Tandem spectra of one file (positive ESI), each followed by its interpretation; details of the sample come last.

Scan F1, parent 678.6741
55.0545 41 C4H7+
56.0498 61 C3H6N+
67.0543 79 C5H7+
79.0542 50 C6H7+
81.0699 55 C6H9+
82.0651 268 C5H8N+
93.0696 46 C7H9+
95.0853 51 C7H11+
96.0808 70 C6H10N+
264.2684 329 C18H34N+
280.3001 76 C19H38N+
292.2997 999 C20H38N+
310.3106 92 C20H40NO+
660.6640 68 C44H86NO2+ (loss of H2O)
-> Lipid: Cer 44:1;O2 (C44H87NO3, [M+H]+). Only the total of carbons and double bonds is known. RT 5.0 min.

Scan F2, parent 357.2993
55.0546 547 C4H7+
57.0701 420 C4H9+
67.0543 744 C5H7+
69.0699 809 C5H9+
71.0856 189 C5H11+
79.0542 310 C6H7+
81.0699 842 C6H9+
83.0854 497 C6H11+
93.0698 578 C7H9+
95.0855 833 C7H11+
97.0649 244 C6H9O+
97.1012 347 C7H13+
107.0856 407 C8H11+
109.1011 471 C8H13+
121.1012 805
123.1167 180 C9H15+
135.1168 606 C10H15+
149.1323 262 C11H17+
163.1481 140 C12H19+
247.2419 735 C18H31+
265.2526 999 C18H33O+ (loss of C3H8O3)
339.2894 858 C21H39O3+ (loss of H2O)
-> [M+H]+ of MG 18:1, C21H40O4. RT 5.1 min.

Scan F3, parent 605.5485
55.0545 346 C4H7+
57.0702 488 C4H9+
67.0544 511 C5H7+
69.0699 392 C5H9+
71.0855 285 C5H11+
79.0541 156 C6H7+
81.0698 511 C6H9+
82.0651 54
83.0856 303 C6H11+
85.1010 145 C6H13+
93.0698 194 C7H9+
95.0854 480 C7H11+
97.1010 183 C7H13+
107.0857 90 C8H11+
109.1012 237 C8H13+
121.1012 107
135.1168 93 C10H15+
264.2680 201
265.2484 58
265.2744 180
292.2991 104
605.5474 999 C39H73O4+ precursor
-> C39H73O4+; most likely C39H74O5 as [M+H-H2O]+. No structure assigned. Likely class: Glycerolipids. RT 5.1 min.

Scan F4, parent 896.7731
67.0543 908 C5H7+
69.0700 276 C5H9+
79.0542 412 C6H7+
81.0698 879 C6H9+
83.0855 191 C6H11+
91.0542 308 C7H7+
93.0699 463 C7H9+
95.0855 717 C7H11+
97.1012 128 C7H13+
105.0698 214 C8H9+
107.0855 236 C8H11+
109.1011 236 C8H13+
119.0855 135 C9H11+
121.1011 194
184.0734 295 C9H12O4+•
277.2162 182 C18H29O2+
597.4861 238 C39H65O4+
599.5027 999 C39H67O4+
601.5185 350 C39H69O4+
602.5225 136
614.4831 147
616.5014 117
-> Tentative composition C57H102NO6+. RT 5.1 min.

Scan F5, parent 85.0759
56.0497 23 C3H6N+ (loss of CH3N)
57.0449 30 C2H5N2+ (loss of C2H4)
58.0654 139 C3H8N+ (loss of HCN)
68.0496 235 C4H6N+ (loss of NH3)
85.0760 999 C4H9N2+ precursor
-> Composition C4H9N2+; not identified further. RT 5.3 min.

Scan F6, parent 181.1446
56.0497 326 C3H6N+
67.0543 268 C5H7+
68.0496 320 C4H6N+
70.0652 436 C4H8N+
81.0699 251 C6H9+
82.0651 258 C5H8N+ (loss of C4H9N3)
93.0698 310 C7H9+ (loss of C2H8N4)
97.0759 641 C5H9N2+ (loss of C4H8N2)
98.0710 445 C4H8N3+ (loss of C5H9N)
99.0553 567
110.0714 401 C5H8N3+ (loss of C4H9N)
111.0914 359 C6H11N2+ (loss of C3H6N2)
112.0872 276 C5H10N3+ (loss of C4H7N)
116.9719 321
122.0713 503 C6H8N3+ (loss of C3H9N)
123.0915 595 C7H11N2+ (loss of C2H6N2)
138.1024 613 C7H12N3+ (loss of C2H5N)
139.0978 672 C6H11N4+ (loss of C3H6)
139.9880 251
153.1134 243 C7H13N4+ (loss of C2H4)
164.1181 694 C9H14N3+ (loss of NH3)
181.1450 999 C9H17N4+ precursor
-> Composition C9H17N4+; not identified further. RT 5.4 min.

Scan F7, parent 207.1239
66.0339 75 C4H4N+
67.0542 75 C5H7+
73.0648 65 C4H9O+
79.0541 91 C6H7+
81.0699 68 C6H9+
83.0603 411 C4H7N2+
84.0443 75 C4H6NO+
91.0540 112 C7H7+
93.0701 113 C7H9+
95.0854 72 C7H11+
105.0698 88 C8H9+
107.0603 63 C6H7N2+
115.9640 92
124.0869 493 C6H10N3+ (loss of C4H5NO)
125.0711 57 C6H9N2O+ (loss of C4H6N2)
137.0821 105 C6H9N4+ (loss of C4H6O)
147.1171 103
148.0867 480 C8H10N3+ (loss of C2H5NO)
165.1134 999 C8H13N4+ (loss of C2H2O)
166.0974 223 C8H12N3O+ (loss of C2H3N)
190.0977 90 C10H12N3O+ (loss of NH3)
207.1240 520 C10H15N4O+ precursor
-> C10H15N4O+; most likely C10H14N4O as [M+H]+. No structure assigned. RT 5.5 min.

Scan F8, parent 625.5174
55.0546 528 C4H7+
57.0702 215 C4H9+
67.0543 936 C5H7+
69.0700 619 C5H9+
79.0542 562 C6H7+
81.0699 667 C6H9+
83.0856 303 C6H11+
91.0542 837 C7H7+
93.0699 560 C7H9+
95.0855 683 C7H11+
97.1011 199 C7H13+
105.0700 485 C8H9+
107.0854 187 C8H11+
109.1012 202 C8H13+
117.0696 231 C9H9+
119.0855 354 C9H11+
121.1011 269
131.0855 164 C10H11+
133.1009 174 C10H13+
203.1797 154 C15H23+
339.2891 999 C21H39O3+
625.5172 566 C41H69O4+ precursor
-> C41H69O4+; most likely C41H70O5 as [M+H-H2O]+. No structure assigned. RT 5.6 min.

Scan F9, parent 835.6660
67.0543 134 C5H7+
69.0699 125 C5H9+
71.0730 219
79.0542 44 C6H7+
81.0698 121 C6H9+
86.0964 999 C5H12N+
93.0697 90 C7H9+
95.0854 100 C7H11+
109.1012 43 C8H13+
120.9659 97
124.9998 129
146.9817 433 C2H5NaO4P+
184.0734 392
185.0773 77
207.9978 275 C3H8NNaO6P+
652.6013 373
776.5920 410 C44H84NNaO6P+ (loss of C3H9N)
835.6680 180 C47H93N2NaO6P+ precursor
-> C47H93N2NaO6P+; most likely C47H93N2O6P as [M+Na]+. No structure assigned. Likely class: Sphingolipids. RT 5.6 min.

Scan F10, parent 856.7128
60.0810 59 C3H10N+
86.0963 315 C5H12N+
98.9841 40 H4O4P+
124.9997 218 C2H6O4P+
184.0732 999 C5H15NO4P+
-> [M+H]+ of PC O-42:2, C50H98NO7P (rule-based lipid annotation). Sum composition; the individual chains are not resolved. RT 5.6 min.

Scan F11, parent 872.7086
71.0729 41
86.0963 307 C5H12N+
98.9841 40 H4O4P+
124.9997 221 C2H6O4P+
184.0732 999 C5H15NO4P+
-> PC 42:1, C50H98NO8P, [M+H]+; phosphatidylcholine by its class-specific fragments. Only the total of carbons and double bonds is known. RT 5.6 min.

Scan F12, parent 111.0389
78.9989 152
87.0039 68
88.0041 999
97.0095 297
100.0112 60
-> Unassigned. RT 5.9 min.

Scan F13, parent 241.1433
55.0545 607 C4H7+
57.0338 554 C3H5O+
57.0700 321 C4H9+
67.0543 725 C5H7+
69.0699 608 C5H9+
79.0542 831 C6H7+
81.0699 809 C6H9+
83.0490 382 C5H7O+
83.0854 468 C6H11+
91.0542 317 C7H7+
93.0699 999 C7H9+
95.0854 994 C7H11+
97.0647 268 C6H9O+
107.0854 363 C8H11+
109.1012 308 C8H13+
121.1010 832
131.0854 314 C10H11+
135.1166 343 C10H15+
163.1115 356 C11H15O+ (loss of C2H6O3)
223.1691 270
227.1282 449 C12H19O4+ (loss of CH2)
241.1397 558
-> Composition C13H21O4+; not identified further. RT 6.2 min.

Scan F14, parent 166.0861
83.9297 115
101.9404 45
103.0542 75 C8H7+ (loss of CH5NO2)
120.0807 999 C8H10N+ (loss of CH2O2)
124.9562 56
142.9670 486
142.9780 66
156.9573 50
166.0859 65 C9H12NO2+ precursor
-> C9H12NO2+; most likely C9H11NO2 as [M+H]+. No structure assigned. RT 6.2 min.
Ranked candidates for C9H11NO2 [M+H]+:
- Phenylalanine, NC(Cc1ccccc1)C(=O)O, p=0.38
- not listed, p=0.62

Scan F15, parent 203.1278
55.0545 879 C4H7+
56.9650 127
67.0543 196 C5H7+
69.0698 199 C5H9+
72.9370 157
79.0542 309 C6H7+
81.0699 287 C6H9+
83.0855 501 C6H11+
84.9596 125
89.9397 144
91.0541 165 C7H7+
93.0697 152 C7H9+
97.1012 962 C7H13+
105.0696 165 C8H9+ (loss of C2H10O4)
107.0854 371 C8H11+ (loss of C2H8O4)
113.9638 252
125.0960 999 C8H13O+ (loss of C2H6O3)
128.9510 189
130.9660 240
135.0804 198 C9H11O+ (loss of CH8O3)
153.0908 131 C9H13O2+ (loss of CH6O2)
203.1275 398 C10H19O4+ precursor
-> C10H19O4+; most likely C10H18O4 as [M+H]+. No structure assigned. RT 6.4 min.
Ranked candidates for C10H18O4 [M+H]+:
- COC(=O)CCCCCCCC(=O)O, p=0.38
- Sebacic acid, O=C(O)CCCCCCCCC(=O)O, p=0.21
- not listed, p=0.41

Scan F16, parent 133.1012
79.0541 97 C6H7+ (loss of C4H6)
86.0964 49
87.0996 337
88.0212 68
91.0542 434 C7H7+ (loss of C3H6)
105.0698 999 C8H9+ (loss of C2H4)
131.0859 47
133.1011 507 C10H13+ precursor
-> Composition C10H13+; not identified further. RT 6.5 min.

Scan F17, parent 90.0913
56.9651 432
70.0126 49
70.0652 58
72.0808 999 C4H10N+ (loss of H2O)
79.0178 57
90.0913 548 C4H12NO+ precursor
-> C4H12NO+; most likely C4H11NO as [M+H]+. No structure assigned. Likely class: Organonitrogen compounds. RT 6.7 min.
Ranked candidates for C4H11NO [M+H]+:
- Dimethylethanolamine, CN(C)CCO, p=0.52
- not listed, p=0.48

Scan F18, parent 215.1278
55.0545 71 C4H7+
57.0338 142 C3H5O+
67.0544 270 C5H7+
69.0699 110 C5H9+
71.0491 46 C4H7O+
72.0807 70
79.0542 50 C6H7+
81.0699 130 C6H9+
91.0540 64 C7H7+
93.0699 86 C7H9+
95.0855 999 C7H11+
97.0649 66 C6H9O+
103.0392 56 C4H7O3+
105.0699 72 C8H9+
109.1008 69 C8H13+
119.0856 49 C9H11+ (loss of C2H8O4)
123.0805 54 C8H11O+ (loss of C3H8O3)
133.1012 77 C10H13+ (loss of CH6O4)
141.0910 76 C8H13O2+ (loss of C3H6O2)
158.9885 46
159.1019 59 C8H15O3+ (loss of C3H4O)
215.1263 263 C11H19O4+ precursor
-> C11H19O4+; most likely C11H18O4 as [M+H]+. No structure assigned. RT 6.9 min.

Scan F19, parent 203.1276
55.0545 797 C4H7+
55.9346 92
67.0544 167 C5H7+
69.0335 84 C4H5O+
69.0699 161 C5H9+
79.0542 243 C6H7+
81.0699 210 C6H9+
83.0855 437 C6H11+
89.9398 90
91.0542 147 C7H7+
93.0699 174 C7H9+
97.1012 916 C7H13+
105.0697 105 C8H9+ (loss of C2H10O4)
107.0855 362 C8H11+ (loss of C2H8O4)
119.0855 92 C9H11+ (loss of CH8O4)
125.0960 999 C8H13O+ (loss of C2H6O3)
128.9506 133
130.9665 229
135.0805 190 C9H11O+ (loss of CH8O3)
148.9770 107
153.0912 130 C9H13O2+ (loss of CH6O2)
203.1277 295 C10H19O4+ precursor
-> Level 3: related to the [M+H]+ ion of Azelaic acid, O=C(O)CCCCCCCC(=O)O, with +CH2 (+14.0157 Da). Formula C10H18O4, [M+H]+. Probably one more CH2 (methylated form or homolog); the site is not known. Treat the relationship as a lead only. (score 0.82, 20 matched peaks). RT 7.0 min.

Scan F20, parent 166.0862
67.0544 87 C5H7+ (loss of C4H5NO2)
78.9498 47
103.0542 64 C8H7+ (loss of CH5NO2)
114.9708 108
120.0808 999 C8H10N+ (loss of CH2O2)
137.9871 64
138.0550 98 C7H8NO2+ (loss of C2H4)
142.9669 124
148.0186 46
166.0863 99 C9H12NO2+ precursor
-> Composition C9H12NO2+; not identified further. RT 7.0 min.
Ranked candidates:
- Cinnamic acid, O=C(O)C=Cc1ccccc1 as [M+NH4]+, p=0.28
- Phenylalanine, NC(Cc1ccccc1)C(=O)O as [M+H]+, p=0.07
- not listed, p=0.65

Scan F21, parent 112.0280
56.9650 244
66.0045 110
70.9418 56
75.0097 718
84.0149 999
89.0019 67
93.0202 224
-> No confident match or formula. RT 7.2 min.

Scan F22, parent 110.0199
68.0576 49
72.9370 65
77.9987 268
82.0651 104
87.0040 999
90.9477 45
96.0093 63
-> No annotation. RT 7.2 min.

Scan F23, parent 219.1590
55.0547 144 C4H7+
57.0701 958 C4H9+
67.0543 261 C5H7+
69.0698 157 C5H9+
79.0542 315 C6H7+
81.0699 399 C6H9+
91.0542 170 C7H7+
93.0699 469 C7H9+
95.0855 278 C7H11+
107.0856 296 C8H11+
109.1012 203 C8H13+
113.0596 999 C6H9O2+
121.1012 389
127.1112 193 C8H15O+ (loss of C3H8O3)
135.1168 304 C10H15+ (loss of CH8O4)
145.1008 147
149.1325 215
154.9416 149
172.9528 178
195.9434 394
201.1487 150 C11H21O3+ (loss of H2O)
203.1432 132
-> C11H23O4+; most likely C11H22O4 as [M+H]+. No structure assigned. RT 7.3 min.

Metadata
Sample origin: Mus musculus
Mass spectrometer: Q Exactive
Study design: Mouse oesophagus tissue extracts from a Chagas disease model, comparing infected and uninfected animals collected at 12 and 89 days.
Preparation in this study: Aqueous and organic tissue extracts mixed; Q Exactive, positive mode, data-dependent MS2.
Extract: aqueous and organic extracts mixed
Material: oesophagus tissue
Method: Q Exactive, positive mode, ddMS2
Data set: Mice GIMap Oesophagus Positive
Repository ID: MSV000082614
